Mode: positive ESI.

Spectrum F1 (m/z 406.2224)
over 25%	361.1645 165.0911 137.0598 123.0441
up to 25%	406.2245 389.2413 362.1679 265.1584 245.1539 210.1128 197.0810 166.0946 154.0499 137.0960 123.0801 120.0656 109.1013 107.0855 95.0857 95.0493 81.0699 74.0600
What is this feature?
C22H32NO6+; most likely C22H28O6 as [M+NH4]+. No structure assigned. Eluted at 311 s.
Peak assignments: 109.1013 = C8H13+; 123.0441 = C7H7O2+; 137.0598 = C8H9O2+; 165.0911 = C10H13O2+; 197.0810 = C10H13O4+; 361.1645 = C20H25O6+ (C2H7N lost); 406.2245 = precursor

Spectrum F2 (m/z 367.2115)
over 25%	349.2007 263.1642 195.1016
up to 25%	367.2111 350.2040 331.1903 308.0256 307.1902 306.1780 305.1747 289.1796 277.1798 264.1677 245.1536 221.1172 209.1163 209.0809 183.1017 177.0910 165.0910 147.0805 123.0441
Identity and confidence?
The ion is C20H31O6+. Eluted at 314 s.
Peak assignments: 123.0441 = C7H7O2+; 147.0805 = C10H11O+; 165.0910 = C10H13O2+; 183.1017 = C10H15O3+ (C10H16O3 lost); 195.1016 = C11H15O3+ (C9H16O3 lost); 209.0809 = C11H13O4+ (C9H18O2 lost); 221.1172 = C13H17O3+ (C7H14O3 lost); 245.1536 = C16H21O2+ (C4H10O4 lost); 263.1642 = C16H23O3+ (C4H8O3 lost); 277.1798 = C17H25O3+ (C3H6O3 lost); 305.1747 = C18H25O4+ (C2H6O2 lost); 307.1902 = C18H27O4+ (C2H4O2 lost); 331.1903 = C20H27O4+ (2 H2O lost); 349.2007 = C20H29O5+ (H2O lost); 367.2111 = precursor

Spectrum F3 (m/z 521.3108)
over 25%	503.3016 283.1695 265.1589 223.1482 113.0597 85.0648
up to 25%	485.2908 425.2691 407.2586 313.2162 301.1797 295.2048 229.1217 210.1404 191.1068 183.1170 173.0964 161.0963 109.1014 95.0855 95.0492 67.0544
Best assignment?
The ion is C29H45O8+. Eluted at 311 s.
Peak assignments: 67.0544 = C5H7+; 85.0648 = C5H9O+; 95.0492 = C6H7O+; 95.0855 = C7H11+; 109.1014 = C8H13+; 113.0597 = C6H9O2+; 161.0963 = C11H13O+; 173.0964 = C12H13O+; 183.1170 = C14H15+; 191.1068 = C12H15O2+; 210.1404 = C16H18+•; 223.1482 = C17H19+; 229.1217 = C15H17O2+; 265.1589 = C19H21O+; 283.1695 = C19H23O2+; 295.2048 = C21H27O+; 301.1797 = C19H25O3+; 313.2162 = C21H29O2+; 407.2586 = C27H35O3+ (C2H10O5 lost); 425.2691 = C27H37O4+ (C2H8O4 lost); 485.2908 = C29H41O6+ (2 H2O lost); 503.3016 = C29H43O7+ (H2O lost)

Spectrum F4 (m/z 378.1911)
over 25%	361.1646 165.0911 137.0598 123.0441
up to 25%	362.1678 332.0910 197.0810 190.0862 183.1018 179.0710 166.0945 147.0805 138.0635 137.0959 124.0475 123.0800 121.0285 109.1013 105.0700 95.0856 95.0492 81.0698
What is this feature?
C20H28NO6+; most likely C20H24O6 as [M+NH4]+. No structure assigned. Eluted at 312 s.
Peak assignments: 123.0441 = C7H7O2+; 137.0598 = C8H9O2+; 137.0959 = C9H13O+; 165.0911 = C10H13O2+; 197.0810 = C10H13O4+ (C10H15NO2 lost); 361.1646 = C20H25O6+ (NH3 lost)

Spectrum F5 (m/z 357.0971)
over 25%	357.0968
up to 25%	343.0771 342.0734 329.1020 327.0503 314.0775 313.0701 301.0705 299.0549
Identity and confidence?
The ion is C19H17O7+. Eluted at 314 s.
Peak assignments: 299.0549 = C16H11O6+ (C3H6O lost); 301.0705 = C16H13O6+ (C3H4O lost); 313.0701 = C17H13O6+ (C2H4O lost); 327.0503 = C17H11O7+ (C2H6 lost); 329.1020 = C18H17O6+ (CO lost); 342.0734 = C18H14O7+•; 357.0968 = precursor

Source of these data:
Organism: Alternaria
Mass spectrometer: Q Exactive
Preparation in this study: 3 weeks solid Cheerios culture, ethyl acetate extraction, resuspended in 9:1 methanol-water with sulfadimethoxine; Vanquish C18 (Kinetex) reverse phase, Q Exactive Plus, positive ESI.
Method: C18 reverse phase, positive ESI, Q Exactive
Extract: ethyl acetate
Material: fungal culture extract
Time: 3 weeks
Dataset: Chemical and Genetic Fungal Diversity
MassIVE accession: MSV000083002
